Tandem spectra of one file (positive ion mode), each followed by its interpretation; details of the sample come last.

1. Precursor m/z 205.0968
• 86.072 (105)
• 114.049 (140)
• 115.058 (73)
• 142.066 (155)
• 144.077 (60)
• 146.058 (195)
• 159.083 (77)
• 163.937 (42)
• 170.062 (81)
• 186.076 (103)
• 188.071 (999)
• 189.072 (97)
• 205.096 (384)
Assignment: Best structure, with high confidence: Tryptophan, NC(Cc1c[nH]c2ccccc12)C(=O)O (C11H12N2O2, [M+H]+). Likely class: Indoles and derivatives. tR 47 s.
Peak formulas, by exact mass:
205.096 precursor
188.071 C11H10NO2+ (loss of NH3)
142.066 C10H8N+ (loss of CH5NO2)
Possible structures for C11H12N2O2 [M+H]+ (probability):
Tryptophan, NC(Cc1c[nH]c2ccccc12)C(=O)O, p=91%
something else, p=9%

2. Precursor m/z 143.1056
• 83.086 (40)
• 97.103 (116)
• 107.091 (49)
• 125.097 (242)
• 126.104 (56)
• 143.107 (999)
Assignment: Likely formula C8H14O2 ([M+H]+, ion C8H15O2+). tR 87 s.
Peak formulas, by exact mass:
143.107 precursor
125.097 C8H13O+ (loss of H2O)
83.086 C6H11+ (loss of C2H4O2)
Possible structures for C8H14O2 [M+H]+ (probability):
gamma-Octanolactone, CCCCC1CCC(=O)O1, p=9%
CCCC1CCCC(=O)O1, p=4%
something else, p=87%

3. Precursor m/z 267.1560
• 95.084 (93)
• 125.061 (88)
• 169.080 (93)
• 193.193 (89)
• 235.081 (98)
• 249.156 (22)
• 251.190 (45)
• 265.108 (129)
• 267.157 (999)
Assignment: No annotation. tR 97 s.

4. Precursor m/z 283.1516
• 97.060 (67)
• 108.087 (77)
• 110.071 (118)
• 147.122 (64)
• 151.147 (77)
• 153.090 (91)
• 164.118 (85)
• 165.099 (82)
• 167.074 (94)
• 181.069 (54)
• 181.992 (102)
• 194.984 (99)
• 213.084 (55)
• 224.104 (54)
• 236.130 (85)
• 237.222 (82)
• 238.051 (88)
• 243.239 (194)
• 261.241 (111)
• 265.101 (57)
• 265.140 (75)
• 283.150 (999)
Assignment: Unknown. tR 114 s.

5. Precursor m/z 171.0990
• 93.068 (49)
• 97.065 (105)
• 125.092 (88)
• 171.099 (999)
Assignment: Likely formula C7H16O3 ([M+Na]+, ion C7H16NaO3+). tR 129 s.
Peak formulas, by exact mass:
171.099 precursor
97.065 C6H9O+ (loss of CH7NaO2)
Possible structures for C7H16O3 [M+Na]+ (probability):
1-ethoxy-2-(2-methoxyethoxy)ethane, CCOCCOCCOC, p=37%
2-(2-propoxyethoxy)ethanol, CCCOCCOCCO, p=5%
something else, p=58%

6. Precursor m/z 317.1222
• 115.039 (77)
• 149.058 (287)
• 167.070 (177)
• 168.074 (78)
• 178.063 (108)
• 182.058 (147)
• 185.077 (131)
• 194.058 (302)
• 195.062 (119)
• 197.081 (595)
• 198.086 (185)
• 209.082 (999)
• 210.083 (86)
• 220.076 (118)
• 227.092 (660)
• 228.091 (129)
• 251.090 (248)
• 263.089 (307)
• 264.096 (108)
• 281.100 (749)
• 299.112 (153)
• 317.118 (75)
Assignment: Composition C14H21O8+; not identified further. May be an in-source fragment. tR 134 s.
Peak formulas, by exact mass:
299.112 C14H19O7+ (loss of H2O)
281.100 C14H17O6+ (loss of 2 H2O)
263.089 C14H15O5+ (loss of 3 H2O)
251.090 C13H15O5+ (loss of CH6O3)
227.092 C11H15O5+ (loss of C3H6O3)
209.082 C11H13O4+ (loss of C3H8O4)
197.081 C10H13O4+ (loss of C4H8O4)
167.070 C9H11O3+ (loss of C5H10O5)
149.058 C9H9O2+ (loss of C5H12O6)
115.039 C5H7O3+

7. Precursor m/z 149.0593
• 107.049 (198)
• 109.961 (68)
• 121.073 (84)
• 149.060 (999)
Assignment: Composition C9H9O2+; not identified further. May be an in-source fragment. tR 149 s.
Peak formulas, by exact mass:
149.060 precursor
107.049 C7H7O+ (loss of C2H2O)

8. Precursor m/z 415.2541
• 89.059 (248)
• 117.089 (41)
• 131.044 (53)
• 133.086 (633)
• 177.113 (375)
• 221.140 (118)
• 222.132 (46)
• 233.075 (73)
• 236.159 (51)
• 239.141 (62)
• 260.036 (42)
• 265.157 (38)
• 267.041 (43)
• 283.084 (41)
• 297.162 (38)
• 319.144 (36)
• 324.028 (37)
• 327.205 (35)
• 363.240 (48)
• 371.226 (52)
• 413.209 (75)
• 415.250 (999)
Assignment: Composition C18H39O10+; not identified further. May be an in-source fragment. tR 152 s.
Peak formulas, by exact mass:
415.250 precursor
371.226 C16H35O9+ (loss of C2H4O)
221.140 C10H21O5+ (loss of C8H18O5)
177.113 C8H17O4+
133.086 C6H13O3+
89.059 C4H9O2+

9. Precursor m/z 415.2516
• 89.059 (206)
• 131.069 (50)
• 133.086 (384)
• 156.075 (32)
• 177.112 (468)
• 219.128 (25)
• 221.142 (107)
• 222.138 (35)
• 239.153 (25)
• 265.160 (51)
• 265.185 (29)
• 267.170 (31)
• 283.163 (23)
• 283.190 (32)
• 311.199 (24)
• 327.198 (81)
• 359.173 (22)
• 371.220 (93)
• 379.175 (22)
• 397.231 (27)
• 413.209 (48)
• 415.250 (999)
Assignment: Composition C18H39O10+; not identified further. May be an in-source fragment. tR 153 s.
Peak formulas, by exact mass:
415.250 precursor
327.198 C14H31O8+ (loss of C4H8O2)
283.190 C16H27O4+ (loss of C2H12O6)
177.112 C8H17O4+
133.086 C6H13O3+
131.069 C6H11O3+
89.059 C4H9O2+

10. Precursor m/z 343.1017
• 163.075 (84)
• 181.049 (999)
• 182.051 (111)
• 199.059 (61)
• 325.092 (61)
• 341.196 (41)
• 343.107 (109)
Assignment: Composition C15H19O9+; not identified further. tR 169 s.
Peak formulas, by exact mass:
325.092 C15H17O8+ (loss of H2O)
199.059 C9H11O5+ (loss of C6H8O4)
181.049 C9H9O4+ (loss of C6H10O5)
163.075 C10H11O2+ (loss of C5H8O7)

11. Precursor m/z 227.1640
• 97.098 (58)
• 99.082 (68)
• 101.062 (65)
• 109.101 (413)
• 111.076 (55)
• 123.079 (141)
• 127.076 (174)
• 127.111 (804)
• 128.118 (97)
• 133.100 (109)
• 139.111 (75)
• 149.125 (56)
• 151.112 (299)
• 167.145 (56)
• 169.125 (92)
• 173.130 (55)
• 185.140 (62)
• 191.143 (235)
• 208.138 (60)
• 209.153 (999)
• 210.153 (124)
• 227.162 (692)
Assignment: Composition C13H23O3+; not identified further. tR 175 s.
Peak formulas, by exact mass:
227.162 precursor
209.153 C13H21O2+ (loss of H2O)
191.143 C13H19O+ (loss of 2 H2O)
151.112 C10H15O+ (loss of C3H8O2)
139.111 C9H15O+ (loss of C4H8O2)
133.100 C10H13+ (loss of C3H10O3)
127.111 C8H15O+ (loss of C5H8O2)
127.076 C7H11O2+ (loss of C6H12O)
109.101 C8H13+ (loss of C5H10O3)
99.082 C6H11O+ (loss of C7H12O2)

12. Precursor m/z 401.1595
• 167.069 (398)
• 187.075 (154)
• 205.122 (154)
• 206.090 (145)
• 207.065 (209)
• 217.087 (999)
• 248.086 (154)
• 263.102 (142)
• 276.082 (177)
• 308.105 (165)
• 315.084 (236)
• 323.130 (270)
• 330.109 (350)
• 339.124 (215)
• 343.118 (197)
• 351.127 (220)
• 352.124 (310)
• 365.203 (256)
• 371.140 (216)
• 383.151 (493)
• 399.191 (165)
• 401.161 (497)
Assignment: Composition C22H25O7+; not identified further. tR 181 s.
Peak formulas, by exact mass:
401.161 precursor
383.151 C22H23O6+ (loss of H2O)
343.118 C19H19O6+ (loss of C3H6O)
339.124 C20H19O5+ (loss of C2H6O2)
323.130 C20H19O4+ (loss of C2H6O3)
315.084 C17H15O6+ (loss of C5H10O)
217.087 C13H13O3+ (loss of C9H12O4)
207.065 C11H11O4+ (loss of C11H14O3)
205.122 C13H17O2+ (loss of C9H8O5)
187.075 C12H11O2+
167.069 C9H11O3+
Possible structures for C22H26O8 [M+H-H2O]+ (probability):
syringaresinol, COc1cc(C2OCC3C(c4cc(OC)c(O)c(OC)c4)OCC23)cc(OC)c1O, p=30%
something else, p=70%

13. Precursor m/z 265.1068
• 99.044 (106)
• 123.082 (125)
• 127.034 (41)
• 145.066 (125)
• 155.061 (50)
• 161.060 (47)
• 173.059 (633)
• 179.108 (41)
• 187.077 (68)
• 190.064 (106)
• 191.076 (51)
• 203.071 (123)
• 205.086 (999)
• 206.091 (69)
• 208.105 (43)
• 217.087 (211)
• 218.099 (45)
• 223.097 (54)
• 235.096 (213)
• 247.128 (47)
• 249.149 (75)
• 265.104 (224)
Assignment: Composition C14H17O5+; not identified further. tR 182 s.
Peak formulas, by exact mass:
265.104 precursor
235.096 C13H15O4+ (loss of CH2O)
223.097 C12H15O4+ (loss of C2H2O)
217.087 C13H13O3+ (loss of CH4O2)
205.086 C12H13O3+ (loss of C2H4O2)
203.071 C12H11O3+ (loss of C2H6O2)
173.059 C11H9O2+ (loss of C3H8O3)
161.060 C10H9O2+ (loss of C4H8O3)
145.066 C10H9O+ (loss of C4H8O4)
99.044 C5H7O2+ (loss of C9H10O3)

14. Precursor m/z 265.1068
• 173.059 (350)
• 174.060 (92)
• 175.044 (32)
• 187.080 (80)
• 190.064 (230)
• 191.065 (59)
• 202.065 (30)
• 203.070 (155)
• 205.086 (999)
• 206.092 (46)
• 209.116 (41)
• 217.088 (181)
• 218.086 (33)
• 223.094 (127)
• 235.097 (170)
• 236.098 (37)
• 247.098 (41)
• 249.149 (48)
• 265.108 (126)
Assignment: Composition C14H17O5+; not identified further. tR 183 s.
Peak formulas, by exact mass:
265.108 precursor
247.098 C14H15O4+ (loss of H2O)
235.097 C13H15O4+ (loss of CH2O)
209.116 C12H17O3+ (loss of C2O2)
205.086 C12H13O3+ (loss of C2H4O2)
203.070 C12H11O3+ (loss of C2H6O2)
173.059 C11H9O2+ (loss of C3H8O3)

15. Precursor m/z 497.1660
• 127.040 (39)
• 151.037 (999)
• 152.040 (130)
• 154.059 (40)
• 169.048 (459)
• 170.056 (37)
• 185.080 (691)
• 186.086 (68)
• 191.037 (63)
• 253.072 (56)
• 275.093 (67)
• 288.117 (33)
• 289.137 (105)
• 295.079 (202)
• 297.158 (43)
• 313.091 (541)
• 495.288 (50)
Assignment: Likely formula C23H28O12 ([M+H]+, ion C23H29O12+). tR 198 s.
Peak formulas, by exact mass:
313.091 C14H17O8+ (loss of C9H12O4)
295.079 C14H15O7+
253.072 C12H13O6+
185.080 C9H13O4+
169.048 C8H9O4+
151.037 C8H7O3+
Possible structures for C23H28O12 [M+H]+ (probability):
COc1cc(C(=O)OCC2OC(Oc3cc(OC)c(OC)c(OC)c3)C(O)C(O)C2O)ccc1O, p=44%
something else, p=56%

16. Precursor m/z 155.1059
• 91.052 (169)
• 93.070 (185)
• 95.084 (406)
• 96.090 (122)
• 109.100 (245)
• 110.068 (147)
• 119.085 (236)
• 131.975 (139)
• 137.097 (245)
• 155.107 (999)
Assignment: Composition C9H15O2+; not identified further. tR 225 s.
Peak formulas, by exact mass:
155.107 precursor
137.097 C9H13O+ (loss of H2O)
119.085 C9H11+ (loss of 2 H2O)
109.100 C8H13+ (loss of CH2O2)
95.084 C7H11+ (loss of C2H4O2)
93.070 C7H9+ (loss of C2H6O2)

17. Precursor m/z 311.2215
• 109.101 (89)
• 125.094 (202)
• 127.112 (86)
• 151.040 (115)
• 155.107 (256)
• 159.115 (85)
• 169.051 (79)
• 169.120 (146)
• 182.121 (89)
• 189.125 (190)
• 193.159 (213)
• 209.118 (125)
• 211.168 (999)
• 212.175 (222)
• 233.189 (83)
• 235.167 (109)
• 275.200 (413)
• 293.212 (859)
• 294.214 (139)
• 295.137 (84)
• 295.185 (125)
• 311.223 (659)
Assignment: Composition C18H31O4+; not identified further. tR 227 s.
Peak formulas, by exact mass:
311.223 precursor
293.212 C18H29O3+ (loss of H2O)
275.200 C18H27O2+ (loss of 2 H2O)
233.189 C16H25O+ (loss of C2H6O3)
211.168 C13H23O2+ (loss of C5H8O2)
209.118 C12H17O3+ (loss of C6H14O)
193.159 C13H21O+ (loss of C5H10O3)
155.107 C9H15O2+ (loss of C9H16O2)
151.040 C8H7O3+ (loss of C10H24O)
127.112 C8H15O+ (loss of C10H16O3)
109.101 C8H13+

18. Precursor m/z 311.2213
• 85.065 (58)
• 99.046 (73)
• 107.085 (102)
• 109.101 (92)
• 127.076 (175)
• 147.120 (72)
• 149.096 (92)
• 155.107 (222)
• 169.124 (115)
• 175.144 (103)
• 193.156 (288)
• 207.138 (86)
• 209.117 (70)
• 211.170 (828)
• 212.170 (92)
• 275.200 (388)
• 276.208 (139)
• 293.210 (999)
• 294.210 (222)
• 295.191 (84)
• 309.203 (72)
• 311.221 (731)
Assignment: Composition C18H31O4+; not identified further. tR 229 s.
Peak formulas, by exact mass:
311.221 precursor
295.191 C17H27O4+ (loss of CH4)
293.210 C18H29O3+ (loss of H2O)
275.200 C18H27O2+ (loss of 2 H2O)
211.170 C13H23O2+ (loss of C5H8O2)
209.117 C12H17O3+ (loss of C6H14O)
207.138 C13H19O2+ (loss of C5H12O2)
155.107 C9H15O2+ (loss of C9H16O2)
149.096 C10H13O+ (loss of C8H18O3)
127.076 C7H11O2+ (loss of C11H20O2)
109.101 C8H13+
107.085 C8H11+
85.065 C5H9O+

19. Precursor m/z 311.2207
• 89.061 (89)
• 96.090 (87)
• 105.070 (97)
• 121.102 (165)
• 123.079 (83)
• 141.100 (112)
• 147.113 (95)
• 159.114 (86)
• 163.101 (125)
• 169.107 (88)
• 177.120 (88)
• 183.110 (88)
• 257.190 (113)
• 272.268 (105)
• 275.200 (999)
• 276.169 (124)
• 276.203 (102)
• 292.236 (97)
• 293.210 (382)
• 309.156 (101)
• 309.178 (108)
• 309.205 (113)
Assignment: Composition C18H31O4+; not identified further. tR 239 s.
Peak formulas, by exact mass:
293.210 C18H29O3+ (loss of H2O)
275.200 C18H27O2+ (loss of 2 H2O)
257.190 C18H25O+ (loss of 3 H2O)
121.102 C9H13+ (loss of C9H18O4)
105.070 C8H9+

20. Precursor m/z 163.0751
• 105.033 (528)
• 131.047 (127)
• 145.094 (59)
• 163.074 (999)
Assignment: Composition C10H11O2+; not identified further. May be an in-source fragment. tR 245 s.
Peak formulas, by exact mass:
163.074 precursor
105.033 C7H5O+ (loss of C3H6O)

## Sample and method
Sample origin: Homo sapiens
Instrument: maXis
Preparation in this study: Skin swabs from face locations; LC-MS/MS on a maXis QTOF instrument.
Sample metadata: time: day 1, 8 hours after first use; treatment: Colgate facial cleanser; material: facial skin swab
Title: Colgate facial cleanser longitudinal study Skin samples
